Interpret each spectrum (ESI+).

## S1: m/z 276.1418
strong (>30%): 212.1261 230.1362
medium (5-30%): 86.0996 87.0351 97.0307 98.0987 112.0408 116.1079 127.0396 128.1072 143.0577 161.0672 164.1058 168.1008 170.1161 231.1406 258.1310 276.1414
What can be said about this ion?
Fragments: 230.1362 C11H20NO4+, 212.1261 C11H18NO3+. Ion formula C12H22NO6+; adduct and structure open. Confidence 1.00. tR 0.4 min.

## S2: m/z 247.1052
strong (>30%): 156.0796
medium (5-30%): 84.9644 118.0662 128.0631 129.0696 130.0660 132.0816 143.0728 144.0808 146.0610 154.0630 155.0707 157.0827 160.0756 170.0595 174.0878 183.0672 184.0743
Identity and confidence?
C13H15N2O3+; most likely C13H14N2O3 as [M+H]+. No structure assigned. Confidence 0.98. tR 2.1 min.
Chance of each structure for C13H14N2O3 [M+H]+: O=C(O)C1Cc2c([nH]c3ccccc23)C(CO)N1 0.38; 3-(2-acetyl-1H-indol-3-yl)-2-aminopropanoic acid, CC(=O)c1[nH]c2ccccc2c1CC(N)C(=O)O 0.04; 3-(3-acetylindol-3-yl)-2-aminopropanoic acid, CC(=O)C1(CC(N)C(=O)O)C=Nc2ccccc21 0.03; other 0.55

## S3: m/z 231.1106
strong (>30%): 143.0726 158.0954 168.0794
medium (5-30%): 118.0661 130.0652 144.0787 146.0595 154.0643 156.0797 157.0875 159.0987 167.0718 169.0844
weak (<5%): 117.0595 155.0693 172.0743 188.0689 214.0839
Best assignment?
Fragment formulas: 168.0794 C12H10N+, 158.0954 C11H12N+. [M+H]+ of Tetrahydroharman-3-carboxylic acid (C13H14N2O2); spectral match. CC1NC(C(=O)O)Cc2c1[nH]c1ccccc21. tR 2.8 min.

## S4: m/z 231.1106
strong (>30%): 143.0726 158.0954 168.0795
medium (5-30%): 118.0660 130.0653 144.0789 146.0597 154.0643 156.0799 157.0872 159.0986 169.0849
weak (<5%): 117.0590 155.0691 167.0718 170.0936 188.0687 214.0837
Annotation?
[M+H]+, C13H14N2O2, CC1NC(C(=O)O)Cc2c1[nH]c1ccccc21, Tetrahydroharman-3-carboxylic acid [level 2]. tR 3.2 min.

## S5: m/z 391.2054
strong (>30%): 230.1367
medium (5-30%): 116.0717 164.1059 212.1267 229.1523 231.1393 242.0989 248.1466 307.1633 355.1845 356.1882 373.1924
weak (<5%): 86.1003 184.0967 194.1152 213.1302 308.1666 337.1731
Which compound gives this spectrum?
C17H31N2O8+; most likely C17H30N2O8 as [M+H]+. No structure assigned. Confidence 0.94. tR 1.9 min.
Chance of each structure for C17H30N2O8 [M+H]+: CC(C)CC(NCC(=O)C(O)C(O)C(O)CO)C(=O)N1CCCC1C(=O)O (in silico) 0.17; CCC(C)C(NCC(=O)C(O)C(O)C(O)CO)C(=O)N1CCCC1C(=O)O (in silico) 0.03; other 0.80

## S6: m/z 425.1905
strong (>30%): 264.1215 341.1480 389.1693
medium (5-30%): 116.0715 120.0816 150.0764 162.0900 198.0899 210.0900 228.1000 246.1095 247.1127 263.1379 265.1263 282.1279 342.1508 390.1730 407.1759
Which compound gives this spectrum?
Main product ions: 389.1693 C20H25N2O6+, 341.1480 C19H21N2O4+, 264.1215 C14H18NO4+, 263.1379 C14H19N2O3+, 120.0816 C8H10N+, 116.0715 C5H10NO2+. C20H29N2O8+; most likely C20H28N2O8 as [M+H]+. No structure assigned. Likely class: Carboxylic acids and derivatives. Confidence 0.98. tR 3.4 min.
Chance of each structure for C20H28N2O8 [M+H]+: O=C(CNC(Cc1ccccc1)C(=O)N1CCCC1C(=O)O)C(O)C(O)C(O)CO (in silico) 0.19; O=C(O)C1CCCN1C(=O)C(Cc1ccccc1)NCC1(O)OC(CO)C(O)C1O (in silico) 0.04; other 0.77

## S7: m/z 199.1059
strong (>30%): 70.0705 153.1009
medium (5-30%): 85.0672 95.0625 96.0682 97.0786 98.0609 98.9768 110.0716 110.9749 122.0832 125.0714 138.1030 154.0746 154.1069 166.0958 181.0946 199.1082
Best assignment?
Ion formula C9H15N2O3+; adduct and structure open. Confidence 0.98. tR 0.6 min.

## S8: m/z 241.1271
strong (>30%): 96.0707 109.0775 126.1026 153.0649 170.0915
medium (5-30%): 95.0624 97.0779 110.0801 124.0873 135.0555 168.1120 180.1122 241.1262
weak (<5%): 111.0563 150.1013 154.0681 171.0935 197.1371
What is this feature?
Anserine, Cn1cncc1CC(NC(=O)CCN)C(=O)O; C10H16N4O3, [M+H]+. No standard was run. Likely class: Peptidomimetics. Confidence 0.97. tR 0.2 min.
Chance of each structure for C10H16N4O3 [M+H]+: Anserine, Cn1cncc1CC(NC(=O)CCN)C(=O)O 0.97; other 0.03

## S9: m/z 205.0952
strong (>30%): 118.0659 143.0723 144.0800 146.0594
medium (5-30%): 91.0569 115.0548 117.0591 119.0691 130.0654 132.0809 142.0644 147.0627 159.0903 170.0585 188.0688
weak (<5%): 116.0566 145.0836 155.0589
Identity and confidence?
Level 2: Tryptophan | C11H12N2O2 | [M+H]+ | NC(Cc1c[nH]c2ccccc12)C(=O)O. tR 1.4 min.

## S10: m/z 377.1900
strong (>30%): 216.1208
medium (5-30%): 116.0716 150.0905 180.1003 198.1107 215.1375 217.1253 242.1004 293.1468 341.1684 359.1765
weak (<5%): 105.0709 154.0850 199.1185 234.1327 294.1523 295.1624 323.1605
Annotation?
C16H29N2O8+; most likely C16H28N2O8 as [M+H]+. No structure assigned. Likely class: Carboxylic acids and derivatives. Confidence 0.99. tR 0.7 min.
Chance of each structure for C16H28N2O8 [M+H]+: CC(C)C(NCC(=O)C(O)C(O)C(O)CO)C(=O)N1CCCC1C(=O)O (in silico) 0.14; other 0.86

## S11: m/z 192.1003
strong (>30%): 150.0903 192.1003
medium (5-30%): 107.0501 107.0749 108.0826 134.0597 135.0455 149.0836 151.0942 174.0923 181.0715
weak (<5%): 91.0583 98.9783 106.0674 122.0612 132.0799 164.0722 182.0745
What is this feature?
Ion formula C11H14NO2+; adduct and structure open. Likely class: Pyridines and derivatives. Confidence 1.00. tR 3.3 min.

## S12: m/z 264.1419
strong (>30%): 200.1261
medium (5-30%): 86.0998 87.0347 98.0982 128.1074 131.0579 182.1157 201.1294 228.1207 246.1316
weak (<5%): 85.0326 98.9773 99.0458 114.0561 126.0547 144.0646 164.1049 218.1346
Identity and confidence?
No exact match. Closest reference: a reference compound, CC(C)(C)C(N)C(=O)OCC(=O)C(O)C(O)C(O)CO ([M+H]+ 294.1547), shifted by -30.0106 (-CH2O). Ion C11H22NO6+, neutral C11H21NO6. Treat the relationship as a lead only. tR 0.5 min.

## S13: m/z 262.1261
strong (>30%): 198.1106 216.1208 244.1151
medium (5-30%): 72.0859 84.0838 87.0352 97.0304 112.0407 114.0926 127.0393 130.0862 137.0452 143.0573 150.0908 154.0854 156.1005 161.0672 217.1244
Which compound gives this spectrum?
Ion formula C11H20NO6+; adduct and structure open. Likely class: Carboxylic acids and derivatives. Confidence 0.99. tR 0.3 min.

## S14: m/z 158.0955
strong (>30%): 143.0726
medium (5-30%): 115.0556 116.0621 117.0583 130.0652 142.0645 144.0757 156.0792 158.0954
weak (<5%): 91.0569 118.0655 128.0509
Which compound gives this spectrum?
Ion formula C11H12N+; adduct and structure open. May be an in-source fragment. Confidence 1.00. tR 2.8 min.

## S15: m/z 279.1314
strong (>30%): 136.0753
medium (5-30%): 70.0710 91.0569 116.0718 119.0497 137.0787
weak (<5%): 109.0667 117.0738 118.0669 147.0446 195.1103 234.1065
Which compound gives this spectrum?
Characteristic ions: 136.0753 tyrosine immonium. C14H18N2O4, [M+H]+: tyrosyl-proline or an isomer (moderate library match). O=C(O)C1CCCN1C(=O)C(N)Cc1ccc(O)cc1. tR 1.1 min.

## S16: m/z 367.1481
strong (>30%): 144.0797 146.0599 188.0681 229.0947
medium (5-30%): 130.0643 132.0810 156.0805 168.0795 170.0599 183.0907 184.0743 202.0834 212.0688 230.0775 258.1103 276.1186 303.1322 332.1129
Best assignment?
Tentative: 1-beta-D-Glucopyranosyl-L-tryptophan (C17H22N2O7, [M+H]+), NC(Cc1cn(C2OC(CO)C(O)C(O)C2O)c2ccccc12)C(=O)O, or a close isomer. tR 1.3 min.

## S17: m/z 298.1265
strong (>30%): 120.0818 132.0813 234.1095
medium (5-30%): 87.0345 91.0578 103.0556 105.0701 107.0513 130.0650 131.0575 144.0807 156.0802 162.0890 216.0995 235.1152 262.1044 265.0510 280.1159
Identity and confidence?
C14H20NO6+; most likely C14H19NO6 as [M+H]+. No structure assigned. Likely class: Carboxylic acids and derivatives. Confidence 0.98. tR 0.8 min.
Chance of each structure for C14H19NO6 [M+H]+: O=C(O)C(Cc1ccccc1)NCC1(O)OCC(O)C1O 0.28; O=CC(NC(Cc1ccccc1)C(=O)O)C(O)C(O)CO (in silico) 0.05; O=C(O)C(Cc1ccccc1)N=CC(O)C(O)C(O)CO (in silico) 0.03; other 0.64

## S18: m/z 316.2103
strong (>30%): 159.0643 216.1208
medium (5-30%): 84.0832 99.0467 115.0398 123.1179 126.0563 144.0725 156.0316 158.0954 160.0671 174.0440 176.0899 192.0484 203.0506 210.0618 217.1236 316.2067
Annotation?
Main product ions: 216.1208 C10H18NO4+, 176.0899 C7H14NO4+, 159.0643 C7H11O4+. C16H30NO5+; most likely C16H29NO5 as [M+H]+. No structure assigned. Confidence 0.94. tR 2.7 min.
Chance of each structure for C16H29NO5 [M+H]+: COC(=O)CCC(=O)OCCN1C(C)(C)CC(O)CC1(C)C 0.58; C=C(CC(=O)OC)OOCCN1C(C)(C)CC(O)CC1(C)C 0.06; COC(=O)CCC(=O)OCCN1C(C)(C)CCC(O)C1(C)C 0.03; other 0.33

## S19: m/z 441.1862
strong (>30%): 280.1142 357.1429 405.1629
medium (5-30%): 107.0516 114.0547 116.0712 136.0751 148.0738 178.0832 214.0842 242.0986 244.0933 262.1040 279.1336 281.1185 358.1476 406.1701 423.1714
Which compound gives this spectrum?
C20H29N2O9+; most likely C20H28N2O9 as [M+H]+. No structure assigned. Confidence 0.95. tR 0.9 min.
Chance of each structure for C20H28N2O9 [M+H]+: O=C(CNC(Cc1ccc(O)cc1)C(=O)N1CCCC1C(=O)O)C(O)C(O)C(O)CO (in silico) 0.07; O=C(O)C1CCCN1C(=O)C(Cc1ccc(O)cc1)NCC1(O)OC(CO)C(O)C1O (in silico) 0.06; other 0.87

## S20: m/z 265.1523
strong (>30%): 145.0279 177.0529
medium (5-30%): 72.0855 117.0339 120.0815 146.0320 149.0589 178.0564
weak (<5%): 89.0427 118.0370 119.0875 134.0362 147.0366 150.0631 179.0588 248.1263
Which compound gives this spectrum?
[M+H]+ of Feruloylputrescine (C14H20N2O3); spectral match. COc1cc(C=CC(=O)NCCCCN)ccc1O. Compound class: Cinnamic acids and derivatives. tR 3.0 min.

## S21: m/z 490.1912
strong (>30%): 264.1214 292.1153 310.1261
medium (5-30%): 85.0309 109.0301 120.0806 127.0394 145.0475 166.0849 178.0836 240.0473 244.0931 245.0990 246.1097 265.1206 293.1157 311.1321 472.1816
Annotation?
C21H32NO12+; most likely C21H31NO12 as [M+H]+. No structure assigned. Likely class: Carboxylic acids and derivatives. Confidence 0.98. tR 0.7 min.
Chance of each structure for C21H31NO12 [M+H]+: O=C(O)C(Cc1ccccc1)NCC1(O)OCC(O)C(OC2OC(CO)C(O)C(O)C2O)C1O 0.24; O=C(O)C(Cc1ccccc1)NCC1(O)OC(CO)C(OC2OC(CO)C(O)C(O)C2O)C1O (in silico) 0.06; other 0.70

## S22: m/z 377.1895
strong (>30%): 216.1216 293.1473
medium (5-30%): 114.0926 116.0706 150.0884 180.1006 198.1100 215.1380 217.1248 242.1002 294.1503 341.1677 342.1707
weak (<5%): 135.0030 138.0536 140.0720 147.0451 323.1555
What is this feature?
C16H29N2O8+; most likely C16H28N2O8 as [M+H]+. No structure assigned. Likely class: Carboxylic acids and derivatives. Confidence 0.99. tR 1.3 min.
Chance of each structure for C16H28N2O8 [M+H]+: CC(C)C(NCC(=O)C(O)C(O)C(O)CO)C(=O)N1CCCC1C(=O)O (in silico) 0.14; other 0.86

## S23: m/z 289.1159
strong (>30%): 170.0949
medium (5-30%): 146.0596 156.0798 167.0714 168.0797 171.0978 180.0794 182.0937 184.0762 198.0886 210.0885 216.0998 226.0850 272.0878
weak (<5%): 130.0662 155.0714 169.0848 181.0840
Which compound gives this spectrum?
C15H17N2O4+; most likely C15H16N2O4 as [M+H]+. No structure assigned. Confidence 0.99. tR 3.3 min.
Chance of each structure for C15H16N2O4 [M+H]+: O=C(O)CCC1NC(C(=O)O)Cc2c1[nH]c1ccccc21 0.49; O=C(O)CCC1(C(=O)O)NCCc2c1[nH]c1ccccc21 0.09; other 0.42

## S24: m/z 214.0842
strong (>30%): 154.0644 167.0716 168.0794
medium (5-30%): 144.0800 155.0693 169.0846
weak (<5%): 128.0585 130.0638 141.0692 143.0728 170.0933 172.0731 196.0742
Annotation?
C13H12NO2+; most likely C13H11NO2 as [M+H]+. No structure assigned. Confidence 0.95. tR 2.8 min.
Chance of each structure for C13H11NO2 [M+H]+: 5-(1H-indol-3-yl)penta-2,4-dienoic acid, O=C(O)C=CC=Cc1c[nH]c2ccccc12 0.06; 2-(3H-pyrrolo[1,2-a]indol-3-yl)acetic acid, O=C(O)CC1C=Cn2c1cc1ccccc12 0.05; other 0.89

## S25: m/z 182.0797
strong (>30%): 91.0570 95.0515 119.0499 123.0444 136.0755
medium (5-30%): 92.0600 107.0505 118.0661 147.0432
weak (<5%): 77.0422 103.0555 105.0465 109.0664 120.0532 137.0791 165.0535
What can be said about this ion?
Peaks explained: 136.0755 C8H10NO+, 123.0444 C7H7O2+, 119.0499 C8H7O+. Neutral formula C9H11NO3 ([M+H]+); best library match Tyrosine, SMILES NC(Cc1ccc(O)cc1)C(=O)O. tR 0.4 min.

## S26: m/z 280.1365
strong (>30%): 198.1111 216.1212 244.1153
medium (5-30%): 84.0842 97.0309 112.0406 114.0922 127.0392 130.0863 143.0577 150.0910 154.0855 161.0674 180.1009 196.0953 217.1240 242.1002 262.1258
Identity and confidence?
Main product ions: 244.1153 C11H18NO5+, 216.1212 C10H18NO4+, 198.1111 C10H16NO3+. C11H22NO7+; most likely C11H21NO7 as [M+H]+. No structure assigned. Likely class: Carboxylic acids and derivatives. Confidence 0.99. tR 0.3 min.
Chance of each structure for C11H21NO7 [M+H]+: CC(C)C(NCC(=O)C(O)C(O)C(O)CO)C(=O)O 0.22; N-(1-Deoxy-1-fructosyl)valine, CC(C)C(NCC1(O)OC(CO)C(O)C1O)C(=O)O 0.20; N-(1-deoxy-fructopyranos-1-yl)-valine betaine, CC(C)C(NCC1(O)OCC(O)C(O)C1O)C(=O)O 0.19; CC(C)C(NC(C=O)C(O)C(O)C(O)CO)C(=O)O 0.08; other 0.31

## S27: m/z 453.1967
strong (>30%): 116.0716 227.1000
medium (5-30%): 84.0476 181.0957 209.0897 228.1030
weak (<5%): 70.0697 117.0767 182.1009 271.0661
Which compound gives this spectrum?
Ion formula C20H29N4O8+; adduct and structure open. Confidence 0.93. tR 0.8 min.

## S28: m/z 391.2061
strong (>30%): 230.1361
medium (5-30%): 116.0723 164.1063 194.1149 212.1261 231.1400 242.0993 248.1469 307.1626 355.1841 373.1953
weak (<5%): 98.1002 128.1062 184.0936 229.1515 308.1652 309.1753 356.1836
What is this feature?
Main product ions: 355.1841 C17H27N2O6+, 307.1626 C16H23N2O4+, 230.1361 C11H20NO4+. C17H31N2O8+; most likely C17H30N2O8 as [M+H]+. No structure assigned. Likely class: Carboxylic acids and derivatives. Confidence 0.93. tR 2.4 min.
Chance of each structure for C17H30N2O8 [M+H]+: CC(C)CC(NCC(=O)C(O)C(O)C(O)CO)C(=O)N1CCCC1C(=O)O (in silico) 0.17; CCC(C)C(NCC(=O)C(O)C(O)C(O)CO)C(=O)N1CCCC1C(=O)O (in silico) 0.03; other 0.80

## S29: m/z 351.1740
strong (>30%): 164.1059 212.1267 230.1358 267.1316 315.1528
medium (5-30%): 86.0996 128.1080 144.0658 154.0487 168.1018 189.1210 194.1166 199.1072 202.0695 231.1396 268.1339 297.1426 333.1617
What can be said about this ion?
Assigned ions: 267.1316 C13H19N2O4+, 230.1358 C11H20NO4+, 164.1059 C10H14NO+. C14H27N2O8+; most likely C14H26N2O8 as [M+H]+. No structure assigned. Likely class: Carboxylic acids and derivatives. Confidence 0.99. tR 0.6 min.
Chance of each structure for C14H26N2O8 [M+H]+: CC(C)CC(NCC(=O)C(O)C(O)C(O)CO)C(=O)NCC(=O)O (in silico) 0.10; CCC(C)C(NCC(=O)C(O)C(O)C(O)CO)C(=O)NCC(=O)O (in silico) 0.04; other 0.86

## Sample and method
Source given for the study: food metagenome
Mass spectrometer: maXis
Extract: ethanol
Method: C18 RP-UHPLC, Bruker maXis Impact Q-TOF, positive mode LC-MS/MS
Material: food and beverage
Dataset: Global Foodomics dataset 3500
Keywords: food
Repository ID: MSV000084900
